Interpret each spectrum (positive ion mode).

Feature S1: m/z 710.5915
252.2685:11[C17H34N+] 264.2685:100[C18H34N+] 282.2790:11[C18H36NO+] 284.2948:3 530.5297:3 532.5451:4[C36H70NO+ (C6H10O6 lost)] 548.5405:4[C36H70NO2+ (C6H10O5 lost)]
Annotation?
Composition C42H80NO7+; not identified further. Likely class: Sphingolipids. (p = 1.00). Retention 55.3 min.

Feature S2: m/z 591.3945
133.1011:1[C10H13+] 147.1167:12[C11H15+] 189.1634:5[C14H21+] 235.0516:4[C12H12O3P+] 252.2685:2 264.2682:13 265.2714:3 282.2791:3 284.2945:4 291.1140:17[C16H20O3P+] 329.1660:5 347.1766:25[C20H28O3P+] 385.2287:20 423.2072:1[C26H32O3P+ (C12H24 lost)] 441.2908:10 479.2716:2[C30H40O3P+ (C8H16 lost)] 535.3329:9[C34H48O3P+ (C4H8 lost)] 591.3959:100[precursor]
Which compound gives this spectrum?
C38H56O3P+; most likely C38H55O3P as [M+H]+. No structure assigned. Likely class: Benzene and substituted derivatives. (p = 0.93). Retention 62.9 min.
Possible structures for C38H55O3P [M+H]+ (probability): (4-tert-butylphenyl) bis(2,4-ditert-butylphenyl) phosphite, CC(C)(C)c1ccc(OP(Oc2ccc(C(C)(C)C)cc2C(C)(C)C)Oc2ccc(C(C)(C)C)cc2C(C)(C)C)cc1: 21%; not listed: 79%

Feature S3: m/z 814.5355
91.0541:20[C7H7+] 93.0697:25[C7H9+] 95.0854:14[C7H11+] 105.0697:13[C8H9+] 107.0853:17[C8H11+] 109.1010:8[C8H13+] 117.0696:11[C9H9+] 119.0853:12[C9H11+] 121.1009:17[C9H13+] 131.0853:16[C10H11+] 133.1008:10[C10H13+] 135.1166:8[C10H15+] 145.1008:9[C11H13+] 161.1323:7[C12H17+] 163.1477:9[C12H19+] 363.2891:7[C23H39O3+] 673.5168:100 716.4565:35[C45H65O5P+•]
Annotation?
Lipid: PE 42:9 (C47H76NO8P, [M+H]+). Retention 50.5 min.

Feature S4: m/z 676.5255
313.2700:23 364.2039:100[C20H31NO3P+] 364.9008:4 658.5519:13
Best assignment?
Composition C37H75NO7P+; not identified further. Likely class: Glycerophospholipids. (p = 0.95). Retention 56.6 min.

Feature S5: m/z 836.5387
91.0539:2 93.0698:3 95.0852:3 105.0696:2 117.0696:2 124.9993:2 131.0849:3 184.0729:100[C5H15NO4P+] 207.9975:4 341.3038:13[C21H41O3+] 651.5329:20 677.4682:4 695.4845:11 749.3591:2 749.4980:5
Which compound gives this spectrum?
[M+H]+ of PS 40:6, C46H78NO10P. (p = 0.91). Retention 24.6 min.

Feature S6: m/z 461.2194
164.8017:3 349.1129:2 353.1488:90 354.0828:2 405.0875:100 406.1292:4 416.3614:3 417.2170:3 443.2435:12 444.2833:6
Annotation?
Not annotated. Retention 10.8 min.

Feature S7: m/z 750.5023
91.0542:29[C7H7+] 93.0698:23[C7H9+] 95.0854:24[C7H11+] 105.0697:22[C8H9+] 117.0697:27[C9H9+] 119.0854:27[C9H11+] 129.0696:25[C10H9+] 131.0853:26[C10H11+] 133.1011:19[C10H13+] 143.0853:20[C11H11+] 157.1008:25[C12H13+] 171.1165:20[C13H15+] 184.0729:49[C5H15NO4P+] 185.1320:23[C14H17+] 227.1791:20[C17H23+] 341.3042:100[C21H41O3+] 387.2885:38[C25H39O3+] 609.4841:93
Which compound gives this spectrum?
Composition C42H73NO8P+; not identified further. (p = 1.00). Retention 46.2 min.

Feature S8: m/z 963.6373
341.2677:13[C20H37O4+] 421.3108:3 464.2516:16 482.2980:100 876.5934:2 945.7054:4
Which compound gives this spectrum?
Composition C46H97N2O14P2+; not identified further. Another ion of the same compound would help confirm this. (p = 0.92). Retention 23.4 min.

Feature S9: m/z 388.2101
103.8588:6 105.0332:29[C7H5O+] 128.9543:6 163.0749:100[C10H11O2+] 197.8088:6 206.1166:6[C12H16NO2+ (C10H14O3 lost)] 269.2537:8 303.7690:7 308.3610:7 345.8131:8 360.8695:8
What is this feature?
Composition C22H30NO5+; not identified further. (p = 0.91). Retention 11.4 min.

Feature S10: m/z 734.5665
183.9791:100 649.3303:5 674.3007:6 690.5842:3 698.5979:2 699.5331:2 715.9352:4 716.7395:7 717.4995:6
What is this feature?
Composition C40H81NO8P+; not identified further. Likely class: Glycerophospholipids. (p = 0.98). Retention 88.5 min.

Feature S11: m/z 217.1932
91.0541:6[C7H7+ (C9H18 lost)] 105.0697:19[C8H9+ (C8H16 lost)] 111.0438:6 114.0911:6 119.0853:27[C9H11+ (C7H14 lost)] 121.1010:2[C9H13+ (C7H12 lost)] 129.0697:4 131.0849:2[C10H11+ (C6H14 lost)] 133.1009:37[C10H13+ (C6H12 lost)] 147.1165:35[C11H15+ (C5H10 lost)] 155.0699:24 157.0970:3 161.1320:23[C12H17+ (C4H8 lost)] 173.0803:14 175.1477:14[C13H19+ (C3H6 lost)] 189.1634:4[C14H21+ (C2H4 lost)] 199.0969:2 217.1945:100[precursor]
Which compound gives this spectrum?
Composition C16H25+; not identified further. (p = 1.00). Retention 21.0 min.

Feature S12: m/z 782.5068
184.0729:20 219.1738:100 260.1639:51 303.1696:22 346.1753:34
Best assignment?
No confident match or formula. Retention 40.5 min.

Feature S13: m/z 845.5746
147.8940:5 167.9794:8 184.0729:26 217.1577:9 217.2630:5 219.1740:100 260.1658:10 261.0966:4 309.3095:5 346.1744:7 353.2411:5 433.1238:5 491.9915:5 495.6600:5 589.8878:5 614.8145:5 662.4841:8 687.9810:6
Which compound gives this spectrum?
No annotation. Retention 40.5 min.

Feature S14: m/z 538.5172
254.2475:16[C16H32NO+] 272.2581:6[C16H34NO2+] 282.2789:100[C18H36NO+] 283.2629:4[C18H35O2+] 300.2894:34[C18H38NO2+] 310.3100:6[C20H40NO+]
What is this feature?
C34H68NO3+; most likely C34H67NO3 as [M+H]+. No structure assigned. Likely class: Fatty Acyls. (p = 0.98). Retention 58.5 min.
Possible structures for C34H67NO3 [M+H]+ (probability): 2-(hexadecanoylamino)ethyl hexadecanoate, CCCCCCCCCCCCCCCC(=O)NCCOC(=O)CCCCCCCCCCCCCCC: 25%; N-hexadecanoyl-N-(2-hydroxyethyl)hexadecanamide, CCCCCCCCCCCCCCCC(=O)N(CCO)C(=O)CCCCCCCCCCCCCCC: 6%; not listed: 69%

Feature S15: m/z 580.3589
95.0854:5[C7H11+] 97.1011:3 99.0439:11[C5H7O2+] 109.1010:4[C8H13+] 123.1165:2 124.0755:6[C7H10NO+] 142.0858:2 171.1376:5[C10H19O2+] 173.0804:6[C8H13O4+] 184.0729:8[C5H15NO4P+] 199.1688:6[C12H23O2+] 267.2673:4 341.3040:5[C21H41O3+] 395.3147:12[C24H43O4+ (C4H12NO5P lost)] 439.3412:100[C26H47O5+ (C2H8NO4P lost)] 537.2936:4
Best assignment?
Composition C28H55NO9P+; not identified further. Likely class: Glycerophospholipids. (p = 0.99). Retention 23.4 min.

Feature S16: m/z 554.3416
95.0854:19[C7H11+] 97.1011:8[C7H13+] 109.1010:14[C8H13+] 111.1167:5[C8H15+] 123.1164:9[C9H15+] 129.0544:10[C6H9O3+] 137.1326:4[C10H17+] 147.0645:8[C6H11O4+] 184.0717:3 249.2598:2 267.2677:11[C18H35O+] 285.2780:8[C18H37O2+] 310.3097:2 341.3040:12[C21H41O3+] 383.3148:10[C23H43O4+ (C3H10NO5P lost)] 395.3143:4[C24H43O4+ (C2H10NO5P lost)] 413.3251:100[C24H45O5+ (C2H8NO4P lost)]
Annotation?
Composition C26H53NO9P+; not identified further. Likely class: Glycerophospholipids. (p = 0.95). Retention 23.3 min.

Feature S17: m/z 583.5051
91.0541:17[C7H7+] 93.0697:25[C7H9+] 95.0854:40[C7H11+] 97.0647:23[C6H9O+] 97.1010:14[C7H13+] 105.0696:13[C8H9+] 107.0852:20[C8H11+] 109.1010:22[C8H13+] 119.0854:17[C9H11+] 121.1009:31[C9H13+] 123.1165:14[C9H15+] 131.0851:9[C10H11+] 133.1006:11[C10H13+] 135.1165:17[C10H15+] 149.1324:9[C11H17+] 279.2672:100[C19H35O+] 285.2204:7[C20H29O+] 583.5081:19[precursor]
Which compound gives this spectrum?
Best ion formula, uncertain: C39H67O3+. (p = 0.51). Retention 54.6 min.

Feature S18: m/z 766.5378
93.0697:10[C7H9+] 95.0855:15[C7H11+] 105.0698:10[C8H9+] 111.0440:18[C6H7O2+] 117.0697:15[C9H9+] 119.0854:10[C9H11+] 131.0853:19[C10H11+] 145.1009:13[C11H13+] 159.1165:11[C12H15+] 184.0729:18[C5H15NO4P+] 187.1478:10[C14H19+] 201.1633:18[C15H21+] 243.2104:12[C18H27+] 267.2099:13[C20H27+] 285.2208:10[C20H29O+] 341.2463:15[C23H33O2+] 341.3042:100[C21H41O3+] 625.5274:39
Which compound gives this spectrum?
[M+H]+ of PE 38:5, C43H76NO8P. (p = 0.94). Retention 46.1 min.

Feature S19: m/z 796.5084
109.0649:3 124.9995:2 129.0538:2 184.0729:100[C5H15NO4P+] 237.1140:3 266.2836:13[C18H36N+] 284.2940:2 315.1953:3 341.3034:5[C21H41O3+] 364.2602:7[C18H39NO4P+] 415.2460:2 613.4421:9[C31H66O9P+ (C12H9NO lost)] 655.4874:6 737.4341:7 778.4999:6[C43H73NO9P+ (H2O lost)] 796.5195:10[precursor]
What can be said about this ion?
Composition C43H75NO10P+; not identified further. Likely class: Glycerophospholipids. (p = 0.92). Retention 28.4 min.

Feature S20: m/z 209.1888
93.0698:2[C7H9+ (C7H16O lost)] 95.0854:5[C7H11+ (C7H14O lost)] 97.0647:10[C6H9O+ (C8H16 lost)] 97.1010:3[C7H13+ (C7H12O lost)] 107.0854:3[C8H11+ (C6H14O lost)] 109.1010:6[C8H13+ (C6H12O lost)] 111.0803:6[C7H11O+ (C7H14 lost)] 111.1166:2[C8H15+ (C6H10O lost)] 121.1010:5[C9H13+ (C5H12O lost)] 123.1166:2[C9H15+ (C5H10O lost)] 125.0958:3[C8H13O+ (C6H12 lost)] 135.1166:5[C10H15+ (C4H10O lost)] 137.1323:1[C10H17+ (C4H8O lost)] 139.1114:2[C9H15O+ (C5H10 lost)] 149.1322:2[C11H17+ (C3H8O lost)] 153.1270:1[C10H17O+ (C4H8 lost)] 191.1790:10[C14H23+ (H2O lost)] 209.1895:100[precursor]
Best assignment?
Composition C14H25O+; not identified further. (p = 1.00). Retention 23.9 min.

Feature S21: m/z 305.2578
91.0541:3[C7H7+] 212.2368:5[C14H30N+ (C5H3NO lost)] 213.2402:1 235.1690:1 288.2318:4[C19H30NO+ (NH3 lost)] 305.2585:100[precursor]
Best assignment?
Composition C19H33N2O+; not identified further. (p = 0.99). Retention 11.3 min.

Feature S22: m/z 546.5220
95.0854:7[C7H11+] 97.1011:3 98.0964:4 109.1011:7[C8H13+] 121.1011:5[C9H13+] 123.1166:4[C9H15+] 135.1166:5[C10H15+] 149.1322:4 245.2259:15[C18H29+] 262.2527:11[C18H32N+] 263.2367:33[C18H31O+] 280.2631:19[C18H34NO+] 282.2790:5[C18H36NO+] 284.2945:100[C18H38NO+] 462.3684:3 463.3701:3 528.5132:6[C36H66NO+ (H2O lost)] 529.4174:3
What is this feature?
C36H68NO2+; most likely C36H67NO2 as [M+H]+. No structure assigned. (p = 0.84). Retention 63.0 min.
Possible structures for C36H67NO2 [M+H]+ (probability): CCCCCC=CCC=CCCCCCCCC(=O)NC(=O)CCCCCCCCCCCCCCCCC (in silico): 16%; not listed: 84%

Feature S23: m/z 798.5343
93.0699:7[C7H9+] 95.0855:11[C7H11+] 97.0648:7[C6H9O+] 120.9660:61 121.1011:8[C9H13+] 145.9975:16[C2H6NNaO3P+] 164.0081:72[C2H8NNaO4P+] 176.9922:8[C3H7NaO5P+] 184.0731:31 185.0768:7 307.2993:32[C21H39O+] 414.2738:8[C20H42NNaO4P+] 445.2684:9[C21H43NaO6P+] 487.2214:42[C25H37NaO6P+] 635.5394:9[C43H71O3+ (C2H7NNaO4P lost)] 657.5217:100 675.5316:15 755.4977:79[C43H73NaO7P+ (C2H5N lost)]
What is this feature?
Composition C45H78NNaO7P+; not identified further. Likely class: Glycerophospholipids. (p = 0.92). Retention 57.0 min.

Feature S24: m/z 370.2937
106.0864:10 107.0899:5 108.8887:4 116.9681:14 121.0645:74[C8H9O+] 127.1237:3 128.9532:6 133.0856:23 139.0749:9[C8H11O2+] 147.0828:5 162.0308:4 165.0906:74[C10H13O2+] 178.1320:4 195.0354:68 209.1164:5 227.1270:100[C12H19O4+ (C9H21N lost)] 309.2730:4 328.0809:31
What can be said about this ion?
C21H40NO4+; most likely C21H36O4 as [M+NH4]+. No structure assigned. (p = 0.93). Retention 17.2 min.

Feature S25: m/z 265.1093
125.0150:8[C7H6Cl+ (C7H12N2O lost)] 126.0911:10[C7H12NO+ (C7H6ClN lost)] 138.0103:4[C7H5ClN+ (C7H13NO lost)] 154.0415:14[C8H9ClN+ (C6H9NO lost)] 164.0256:5[C9H7ClN+ (C5H11NO lost)] 170.0961:6[C12H12N+ (C2H6ClNO lost)] 179.0618:9[C11H12Cl+ (C3H6N2O lost)] 182.0364:53[C9H9ClNO+ (C5H9N lost)] 184.1117:5[C13H14N+ (CH4ClNO lost)] 205.1218:10 206.0727:39[C12H13ClN+ (C2H5NO lost)] 207.0804:5 208.0882:4[C12H15ClN+ (C2H3NO lost)] 213.1145:5 220.0880:7[C13H15ClN+ (CH3NO lost)] 247.0988:9[C14H16ClN2+ (H2O lost)] 248.0830:67[C14H15ClNO+ (NH3 lost)] 265.1096:100[precursor]
Annotation?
Composition C14H18ClN2O+; not identified further. (p = 0.94). Retention 4.8 min.

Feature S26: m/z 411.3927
113.1323:2 142.1587:23[C9H20N+] 154.1588:3 172.1693:11[C10H22NO+] 184.1692:29[C11H22NO+] 282.2423:92[C17H32NO2+ (C8H19N lost)] 313.3209:100[C19H41N2O+ (C6H10O lost)] 411.3941:3[precursor]
What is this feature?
C25H51N2O2+; most likely C25H50N2O2 as [M+H]+. No structure assigned. Likely class: Fatty Acyls. (p = 0.72). Retention 26.1 min.

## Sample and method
Sample origin: Mus musculus
Mass spectrometer: LTQ Orbitrap Velos
Material: brain cortex
Method: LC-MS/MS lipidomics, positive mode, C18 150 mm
Strain: C57BL/6J
Treatment: wild-type West Nile virus
Extract: MPLEx chloroform/methanol, lipid phase
Time: 1 days
Data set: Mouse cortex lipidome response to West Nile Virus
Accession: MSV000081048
